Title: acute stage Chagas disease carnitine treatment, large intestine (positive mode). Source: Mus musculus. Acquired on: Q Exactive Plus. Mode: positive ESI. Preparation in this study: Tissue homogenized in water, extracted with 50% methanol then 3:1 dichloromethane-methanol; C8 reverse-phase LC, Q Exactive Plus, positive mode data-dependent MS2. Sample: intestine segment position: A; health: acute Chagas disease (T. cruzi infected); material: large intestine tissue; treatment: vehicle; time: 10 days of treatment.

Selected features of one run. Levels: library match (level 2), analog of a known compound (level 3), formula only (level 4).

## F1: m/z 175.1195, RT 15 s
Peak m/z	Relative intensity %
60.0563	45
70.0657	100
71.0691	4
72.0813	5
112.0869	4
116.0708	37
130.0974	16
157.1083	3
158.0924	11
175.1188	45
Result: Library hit: Arginine; C6H14N4O2; [M+H]+; N=C(N)NCCCC(N)C(=O)O.
Assigned peaks: 70.0657 C4H8N+; 72.0813 C4H10N+; 112.0869 C5H10N3+ loss of CH5NO2; 116.0708 C5H10NO2+ from *CCCC(N)C(=O)O; 130.0974 C5H12N3O+ loss of CH3NO; 158.0924 C6H12N3O2+ loss of NH3; 175.1188 C6H15N4O2+ (precursor)

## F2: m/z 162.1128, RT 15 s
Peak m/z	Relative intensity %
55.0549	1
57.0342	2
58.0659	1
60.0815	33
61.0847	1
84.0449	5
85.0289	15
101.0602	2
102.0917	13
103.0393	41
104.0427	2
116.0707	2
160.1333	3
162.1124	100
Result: Composition C7H16NO3+; not identified further. Class: Organonitrogen compounds. Confidence 1.00.
Assigned peaks: 57.0342 C3H5O+; 60.0815 C3H10N+; 84.0449 C4H6NO+ loss of C3H10O2; 85.0289 C4H5O2+ loss of C3H11NO; 101.0602 C5H9O2+ loss of C2H7NO; 102.0917 C5H12NO+ loss of C2H4O2; 103.0393 C4H7O3+ loss of C3H9N; 162.1124 C7H16NO3+ (precursor)

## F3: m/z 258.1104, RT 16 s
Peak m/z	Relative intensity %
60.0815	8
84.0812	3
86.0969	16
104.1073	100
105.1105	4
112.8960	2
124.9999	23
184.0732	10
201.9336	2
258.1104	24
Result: Unknown.

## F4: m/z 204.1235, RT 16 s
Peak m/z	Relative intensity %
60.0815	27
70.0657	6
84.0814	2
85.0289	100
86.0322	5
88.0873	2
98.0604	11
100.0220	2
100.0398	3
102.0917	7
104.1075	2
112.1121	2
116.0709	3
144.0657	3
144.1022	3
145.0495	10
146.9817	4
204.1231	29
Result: Formula C9H18NO4, ion [M]+. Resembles Acetylcarnitine (CC(=O)OC(CC(=O)O)C[N+](C)(C)C) but not peak for peak; possibly an isomer. Lipid shorthand: CAR 2:0.
Assigned peaks: 60.0815 C3H10N+; 85.0289 C4H5O2+; 144.1022 C7H14NO2+ loss of C2H4O2; 145.0495 C6H9O4+ loss of C3H9N; 204.1231 C9H18NO4+ (precursor)

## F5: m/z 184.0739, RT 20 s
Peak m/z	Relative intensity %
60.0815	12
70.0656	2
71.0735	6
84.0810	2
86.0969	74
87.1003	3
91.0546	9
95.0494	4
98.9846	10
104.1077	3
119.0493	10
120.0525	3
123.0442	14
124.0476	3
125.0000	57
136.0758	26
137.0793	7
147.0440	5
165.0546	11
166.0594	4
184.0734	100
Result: C5H15NO4P, seen as [M]+; assigned to Phosphocholine, C[N+](C)(C)CCOP(=O)([O-])O. Confidence 0.97.
Candidates for C5H14NO4P [M]+, with the chance of each: Phosphocholine, C[N+](C)(C)CCOP(=O)([O-])O 0.97; other 0.03
Assigned peaks: 60.0815 C3H10N+ protonated trimethylamine; 86.0969 C5H12N+ loss of H3PO4; 98.9846 H4O4P+ loss of C5H11N; 104.1077 C5H14NO+ choline; 125.0000 C2H6O4P+ loss of C3H9N; 184.0734 C5H15NO4P+ (precursor)

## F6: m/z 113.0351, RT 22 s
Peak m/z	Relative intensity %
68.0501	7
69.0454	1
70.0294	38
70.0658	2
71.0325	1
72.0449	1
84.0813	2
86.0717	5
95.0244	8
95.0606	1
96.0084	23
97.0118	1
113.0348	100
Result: Uracil, C4H4N2O2, [M+H]+, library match (level 2). SMILES O=c1cc[nH]c(=O)[nH]1.
Assigned peaks: 69.0454 C3H5N2+ loss of CO2; 70.0294 C3H4NO+ loss of HNCO; 95.0244 C4H3N2O+ loss of H2O; 96.0084 C4H2NO2+ loss of NH3; 113.0348 C4H5N2O2+ (precursor)

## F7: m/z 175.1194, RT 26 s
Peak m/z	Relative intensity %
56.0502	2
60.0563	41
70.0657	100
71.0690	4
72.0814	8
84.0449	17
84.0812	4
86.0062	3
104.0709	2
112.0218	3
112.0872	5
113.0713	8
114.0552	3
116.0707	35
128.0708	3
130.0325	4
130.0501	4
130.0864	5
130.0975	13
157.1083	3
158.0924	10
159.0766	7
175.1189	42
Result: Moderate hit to Arginine, N=C(N)NCCCC(N)C(=O)O; C6H14N4O2 as [M+H]+. The formula is firmer than the structure.
Assigned peaks: 70.0657 C4H8N+; 72.0814 C4H10N+; 112.0872 C5H10N3+ loss of CH5NO2; 116.0707 C5H10NO2+ loss of CH5N3; 130.0975 C5H12N3O+ loss of CH3NO; 158.0924 C6H12N3O2+ loss of NH3; 175.1189 C6H15N4O2+ (precursor)

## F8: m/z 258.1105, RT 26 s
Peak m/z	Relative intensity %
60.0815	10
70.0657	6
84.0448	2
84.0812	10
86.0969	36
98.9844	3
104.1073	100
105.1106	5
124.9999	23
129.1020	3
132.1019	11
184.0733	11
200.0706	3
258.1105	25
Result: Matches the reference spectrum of Glycero-3-phosphocholine. Formula C8H20NO6P, ion [M+H]+, structure [O-]P(=O)(OCC[N+](C)(C)C)OCC(O)CO.
Assigned peaks: 60.0815 C3H10N+; 86.0969 C5H12N+; 98.9844 H4O4P+; 104.1073 C5H14NO+; 124.9999 C2H6O4P+; 184.0733 C5H15NO4P+ loss of C3H6O2; 258.1105 C8H21NO6P+ (precursor)

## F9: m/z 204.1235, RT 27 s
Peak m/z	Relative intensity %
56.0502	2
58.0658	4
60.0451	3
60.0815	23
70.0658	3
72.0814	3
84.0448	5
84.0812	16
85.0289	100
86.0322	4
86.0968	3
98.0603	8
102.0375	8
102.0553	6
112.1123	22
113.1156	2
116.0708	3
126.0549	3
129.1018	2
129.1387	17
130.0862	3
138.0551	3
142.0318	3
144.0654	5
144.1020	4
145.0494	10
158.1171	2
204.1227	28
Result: Composition C9H18NO4+; not identified further. Confidence 1.00.
Assigned peaks: 60.0815 C3H10N+; 84.0448 C4H6NO+; 84.0812 C5H10N+; 85.0289 C4H5O2+; 98.0603 C5H8NO+; 102.0553 C4H8NO2+; 112.1123 C7H14N+ loss of C2H4O4; 144.0654 C6H10NO3+ loss of C3H8O; 145.0494 C6H9O4+ loss of C3H9N; 204.1227 C9H18NO4+ (precursor)

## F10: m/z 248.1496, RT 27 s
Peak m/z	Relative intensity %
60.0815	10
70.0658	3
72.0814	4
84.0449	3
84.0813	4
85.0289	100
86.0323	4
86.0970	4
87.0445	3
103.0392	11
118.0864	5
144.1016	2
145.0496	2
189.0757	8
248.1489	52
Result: [M+H]+ of CAR 4:0;O, C11H21NO5; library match, given at the level the spectrum supports.
Assigned peaks: 60.0815 C3H10N+; 85.0289 C4H5O2+; 103.0392 C4H7O3+; 144.1016 C7H14NO2+; 189.0757 C8H13O5+ loss of C3H9N; 248.1489 C11H22NO5+ (precursor)

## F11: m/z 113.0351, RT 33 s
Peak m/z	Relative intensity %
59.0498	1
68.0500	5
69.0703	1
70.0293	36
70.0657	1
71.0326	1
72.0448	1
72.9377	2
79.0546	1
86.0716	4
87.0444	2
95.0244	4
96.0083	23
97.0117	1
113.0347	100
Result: Likely formula C4H4N2O2 ([M+H]+, ion C4H5N2O2+). Confidence 0.87.
Candidates for C4H4N2O2 [M+H]+, with the chance of each: Uracil, O=c1cc[nH]c(=O)[nH]1 0.11; other 0.89
Assigned peaks: 70.0293 C3H4NO+ loss of HNCO; 95.0244 C4H3N2O+ loss of H2O; 96.0083 C4H2NO2+ loss of NH3; 113.0347 C4H5N2O2+ (precursor)

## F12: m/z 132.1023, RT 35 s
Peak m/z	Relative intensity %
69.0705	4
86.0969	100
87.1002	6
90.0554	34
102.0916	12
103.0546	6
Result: Composition C6H14NO2+; not identified further. Possibly formed in the source. Confidence 1.00.
Assigned peaks: 86.0969 C5H12N+ loss of CH2O2; 90.0554 C3H8NO2+ loss of C3H6; 102.0916 C5H12NO+ loss of CH2O

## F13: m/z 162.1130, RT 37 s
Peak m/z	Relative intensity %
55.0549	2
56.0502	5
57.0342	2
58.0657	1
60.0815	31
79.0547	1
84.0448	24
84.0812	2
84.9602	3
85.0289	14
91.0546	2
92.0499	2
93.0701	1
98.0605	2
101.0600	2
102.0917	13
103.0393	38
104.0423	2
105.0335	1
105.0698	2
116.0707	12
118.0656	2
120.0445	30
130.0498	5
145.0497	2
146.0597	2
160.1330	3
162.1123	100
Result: Composition C7H16NO3+; not identified further. Confidence 1.00.
Assigned peaks: 56.0502 C3H6N+; 57.0342 C3H5O+; 60.0815 C3H10N+; 84.0448 C4H6NO+ loss of C3H10O2; 84.0812 C5H10N+ loss of C2H6O3; 85.0289 C4H5O2+ loss of C3H11NO; 91.0546 C7H7+ loss of H9NO3; 92.0499 C6H6N+ loss of CH10O3; 98.0605 C5H8NO+ loss of C2H8O2; 101.0600 C5H9O2+ loss of C2H7NO; 102.0917 C5H12NO+ loss of C2H4O2; 103.0393 C4H7O3+ loss of C3H9N; 116.0707 C5H10NO2+ loss of C2H6O; 162.1123 C7H16NO3+ (precursor)

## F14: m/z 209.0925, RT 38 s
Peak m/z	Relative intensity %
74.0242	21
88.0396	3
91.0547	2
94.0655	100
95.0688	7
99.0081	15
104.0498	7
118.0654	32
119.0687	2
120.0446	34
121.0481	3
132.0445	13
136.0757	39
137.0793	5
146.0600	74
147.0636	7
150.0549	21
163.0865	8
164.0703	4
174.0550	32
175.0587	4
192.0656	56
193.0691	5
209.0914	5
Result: [M+H]+, C10H12N2O3, Nc1ccccc1C(=O)CC(N)C(=O)O, Kynurenine [level 2].
Assigned peaks: 74.0242 C2H4NO2+; 88.0396 C3H6NO2+; 94.0655 C6H8N+ from *c1ccccc1N; 99.0081 C4H3O3+; 104.0498 C7H6N+; 118.0654 C8H8N+ loss of C2H5NO3; 120.0446 C7H6NO+ from *C(=O)c1ccccc1N; 132.0445 C8H6NO+ loss of C2H7NO2; 136.0757 C8H10NO+ from *CC(=O)c1ccccc1N; 146.0600 C9H8NO+ loss of CH5NO2; 150.0549 C8H8NO2+ loss of C2H5NO; 163.0865 C9H11N2O+ loss of CH2O2; 164.0703 C9H10NO2+ loss of CH3NO; 174.0550 C10H8NO2+ loss of H2O + NH3; 192.0656 C10H10NO3+ loss of NH3; 209.0914 C10H13N2O3+ (precursor)

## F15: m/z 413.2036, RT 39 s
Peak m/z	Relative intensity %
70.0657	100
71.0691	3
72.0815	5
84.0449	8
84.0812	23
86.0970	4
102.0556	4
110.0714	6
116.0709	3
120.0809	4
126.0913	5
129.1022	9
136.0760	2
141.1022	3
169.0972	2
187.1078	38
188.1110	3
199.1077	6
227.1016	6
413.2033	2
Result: Likely formula C18H28N4O7 ([M+H]+, ion C18H29N4O7+). Class: Polypeptides. Confidence 0.98.
Candidates for C18H28N4O7 [M+H]+, with the chance of each: CC(NC(=O)C1CCCN1C(=O)C(CCC(=O)O)NC(=O)C1CCCN1)C(=O)O (in silico) 0.20; other 0.80
Assigned peaks: 70.0657 C4H8N+; 72.0815 C4H10N+; 84.0449 C4H6NO+; 84.0812 C5H10N+; 86.0970 C5H12N+; 110.0714 C5H8N3+; 120.0809 C8H10N+; 126.0913 C7H12NO+; 129.1022 C6H13N2O+; 187.1078 C8H15N2O3+; 199.1077 C9H15N2O3+; 413.2033 C18H29N4O7+ (precursor)

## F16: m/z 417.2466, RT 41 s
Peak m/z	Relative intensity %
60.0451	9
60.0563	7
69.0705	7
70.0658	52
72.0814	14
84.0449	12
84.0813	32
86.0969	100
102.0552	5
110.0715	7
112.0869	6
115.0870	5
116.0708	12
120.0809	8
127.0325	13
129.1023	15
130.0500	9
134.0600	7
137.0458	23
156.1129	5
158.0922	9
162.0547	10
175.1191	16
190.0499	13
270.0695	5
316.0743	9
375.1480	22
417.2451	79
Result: Likely formula C17H32N6O6 ([M+H]+, ion C17H33N6O6+). Class: Polypeptides. Confidence 0.94.
Assigned peaks: 60.0451 C2H6NO+; 69.0705 C5H9+; 70.0658 C4H8N+; 72.0814 C4H10N+; 84.0449 C4H6NO+; 84.0813 C5H10N+; 86.0969 C5H12N+; 102.0552 C4H8NO2+; 110.0715 C5H8N3+; 112.0869 C5H10N3+; 115.0870 C5H11N2O+; 116.0708 C5H10NO2+; 120.0809 C8H10N+; 129.1023 C6H13N2O+; 130.0500 C5H8NO3+; 134.0600 C8H8NO+; 137.0458 C5H5N4O+; 156.1129 C7H14N3O+; 158.0922 C6H12N3O2+; 162.0547 C9H8NO2+; 175.1191 C6H15N4O2+; 190.0499 C10H8NO3+; 417.2451 C17H33N6O6+ (precursor)

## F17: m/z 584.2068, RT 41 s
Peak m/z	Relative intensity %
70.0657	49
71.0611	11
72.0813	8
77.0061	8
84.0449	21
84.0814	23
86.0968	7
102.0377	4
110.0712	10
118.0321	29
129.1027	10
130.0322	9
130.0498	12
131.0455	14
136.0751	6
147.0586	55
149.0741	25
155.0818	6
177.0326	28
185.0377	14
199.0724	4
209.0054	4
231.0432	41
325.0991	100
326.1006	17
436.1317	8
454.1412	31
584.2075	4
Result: Likely formula C21H37N5O10S2 ([M+H]+, ion C21H38N5O10S2+). Confidence 0.95.
Candidates for C21H37N5O10S2 [M+H]+, with the chance of each: CC(C)(CO)C(O)C(=O)NCCC(=O)NCCSSCC(NC(=O)CCC(N)C(=O)O)C(=O)NCC(=O)O (in silico) 0.23; other 0.77
Assigned peaks: 70.0657 C4H8N+; 71.0611 C3H7N2+; 72.0813 C4H10N+; 77.0061 C2H5OS+; 84.0449 C4H6NO+; 84.0814 C5H10N+; 86.0968 C5H12N+; 102.0377 C4H8NS+; 110.0712 C5H8N3+; 118.0321 C4H8NOS+; 129.1027 C6H13N2O+; 130.0322 C5H8NOS+; 130.0498 C5H8NO3+; 131.0455 C4H7N2O3+; 147.0586 C5H11N2OS+; 149.0741 C5H13N2OS+; 155.0818 C7H11N2O2+; 185.0377 C7H9N2O2S+; 199.0724 C8H11N2O4+; 584.2075 C21H38N5O10S2+ (precursor)

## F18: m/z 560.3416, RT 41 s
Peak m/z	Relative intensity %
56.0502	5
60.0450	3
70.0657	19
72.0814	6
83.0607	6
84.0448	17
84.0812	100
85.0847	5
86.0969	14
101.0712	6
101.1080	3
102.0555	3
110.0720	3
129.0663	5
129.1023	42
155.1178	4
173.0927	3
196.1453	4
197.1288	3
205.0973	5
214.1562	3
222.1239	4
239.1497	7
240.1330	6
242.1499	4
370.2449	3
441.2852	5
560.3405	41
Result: Likely formula C24H45N7O8 ([M+H]+, ion C24H46N7O8+). Confidence 0.98.
Candidates for C24H45N7O8 [M+H]+, with the chance of each: CC(C)CC(NC(=O)C(CCC(N)=O)NC(=O)C(N)CCCCN)C(=O)NC(C)C(=O)NC(C(=O)O)C(C)O (in silico) 0.12; other 0.88
Assigned peaks: 56.0502 C3H6N+; 70.0657 C4H8N+; 72.0814 C4H10N+; 83.0607 C4H7N2+; 84.0448 C4H6NO+; 84.0812 C5H10N+; 86.0969 C5H12N+; 101.0712 C4H9N2O+; 129.0663 C5H9N2O2+; 129.1023 C6H13N2O+; 196.1453 C10H18N3O+; 205.0973 C11H13N2O2+; 560.3405 C24H46N7O8+ (precursor)

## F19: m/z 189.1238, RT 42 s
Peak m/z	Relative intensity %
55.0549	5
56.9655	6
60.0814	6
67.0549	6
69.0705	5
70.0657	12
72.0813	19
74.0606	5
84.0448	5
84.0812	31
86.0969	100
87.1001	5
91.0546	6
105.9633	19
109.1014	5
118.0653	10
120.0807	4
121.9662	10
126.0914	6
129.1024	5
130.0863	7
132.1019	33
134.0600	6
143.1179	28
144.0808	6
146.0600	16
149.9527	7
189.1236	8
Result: [M+H]+ of C8H16N2O3. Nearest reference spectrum Gly-Ile, CCC(C)C(NC(=O)CN)C(=O)O; the fit is partial, so an isomer is as likely.
Assigned peaks: 55.0549 C4H7+; 69.0705 C5H9+; 70.0657 C4H8N+; 72.0813 C4H10N+; 74.0606 C3H8NO+; 84.0448 C4H6NO+; 84.0812 C5H10N+; 86.0969 C5H12N+; 126.0914 C7H12NO+ loss of CH5NO2; 129.1024 C6H13N2O+ loss of C2H4O2; 130.0863 C6H12NO2+ loss of C2H5NO; 132.1019 C6H14NO2+ loss of C2H3NO; 143.1179 C7H15N2O+ loss of CH2O2; 189.1236 C8H17N2O3+ (precursor)

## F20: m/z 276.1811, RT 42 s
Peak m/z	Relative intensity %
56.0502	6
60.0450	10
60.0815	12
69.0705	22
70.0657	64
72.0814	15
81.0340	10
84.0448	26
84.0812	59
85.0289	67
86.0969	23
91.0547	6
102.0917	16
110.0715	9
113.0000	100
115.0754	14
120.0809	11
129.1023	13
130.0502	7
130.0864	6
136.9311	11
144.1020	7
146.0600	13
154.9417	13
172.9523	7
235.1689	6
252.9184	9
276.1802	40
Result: Level 3: CAR 6:0;O | C13H25NO5 | [M+H]+. The places of the oxygens and of any double bond are not determined.
Assigned peaks: 56.0502 C3H6N+; 60.0450 C2H6NO+; 60.0815 C3H10N+; 69.0705 C5H9+; 70.0657 C4H8N+; 72.0814 C4H10N+; 81.0340 C5H5O+; 84.0448 C4H6NO+; 84.0812 C5H10N+; 85.0289 C4H5O2+; 86.0969 C5H12N+; 91.0547 C7H7+; 102.0917 C5H12NO+; 115.0754 C6H11O2+; 120.0809 C8H10N+; 130.0502 C5H8NO3+; 130.0864 C6H12NO2+; 144.1020 C7H14NO2+; 146.0600 C9H8NO+; 276.1802 C13H26NO5+ (precursor)

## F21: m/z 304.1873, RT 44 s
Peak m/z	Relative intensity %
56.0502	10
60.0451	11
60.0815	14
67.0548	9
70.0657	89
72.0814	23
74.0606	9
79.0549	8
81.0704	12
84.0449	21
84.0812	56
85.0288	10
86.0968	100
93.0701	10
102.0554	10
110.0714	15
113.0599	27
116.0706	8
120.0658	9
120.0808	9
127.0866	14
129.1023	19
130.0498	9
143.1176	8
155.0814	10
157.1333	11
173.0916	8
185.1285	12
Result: Likely formula C13H25N3O5 ([M+H]+, ion C13H26N3O5+). Confidence 0.97.
Assigned peaks: 56.0502 C3H6N+; 60.0451 C2H6NO+; 60.0815 C3H10N+; 67.0548 C5H7+; 70.0657 C4H8N+; 72.0814 C4H10N+; 74.0606 C3H8NO+; 79.0549 C6H7+; 81.0704 C6H9+; 84.0449 C4H6NO+; 84.0812 C5H10N+; 85.0288 C4H5O2+; 86.0968 C5H12N+; 93.0701 C7H9+; 102.0554 C4H8NO2+; 110.0714 C5H8N3+; 113.0599 C6H9O2+; 116.0706 C5H10NO2+; 120.0658 C4H10NO3+; 120.0808 C8H10N+; 127.0866 C6H11N2O+; 129.1023 C6H13N2O+; 130.0498 C5H8NO3+; 143.1176 C7H15N2O+; 155.0814 C7H11N2O2+; 157.1333 C8H17N2O+; 173.0916 C7H13N2O3+; 185.1285 C9H17N2O2+

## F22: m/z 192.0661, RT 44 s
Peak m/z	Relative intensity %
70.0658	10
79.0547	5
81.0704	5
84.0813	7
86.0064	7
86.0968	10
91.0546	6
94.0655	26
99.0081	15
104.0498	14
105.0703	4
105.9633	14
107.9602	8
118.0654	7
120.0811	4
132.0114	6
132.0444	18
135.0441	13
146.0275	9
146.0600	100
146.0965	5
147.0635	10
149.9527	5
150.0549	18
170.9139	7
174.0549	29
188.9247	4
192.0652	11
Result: Likely formula C10H9NO3 ([M+H]+, ion C10H10NO3+). Confidence 0.82.
Assigned peaks: 79.0547 C6H7+; 91.0546 C7H7+; 94.0655 C6H8N+ loss of C4H2O3; 99.0081 C4H3O3+ loss of C6H7N; 104.0498 C7H6N+ loss of C3H4O3; 105.0703 C8H9+ loss of C2HNO3; 118.0654 C8H8N+ loss of C2H2O3; 120.0811 C8H10N+ loss of C2O3; 132.0444 C8H6NO+ loss of C2H4O2; 135.0441 C8H7O2+ loss of C2H3NO; 146.0600 C9H8NO+ loss of CH2O2; 150.0549 C8H8NO2+ loss of C2H2O; 174.0549 C10H8NO2+ loss of H2O; 192.0652 C10H10NO3+ (precursor)
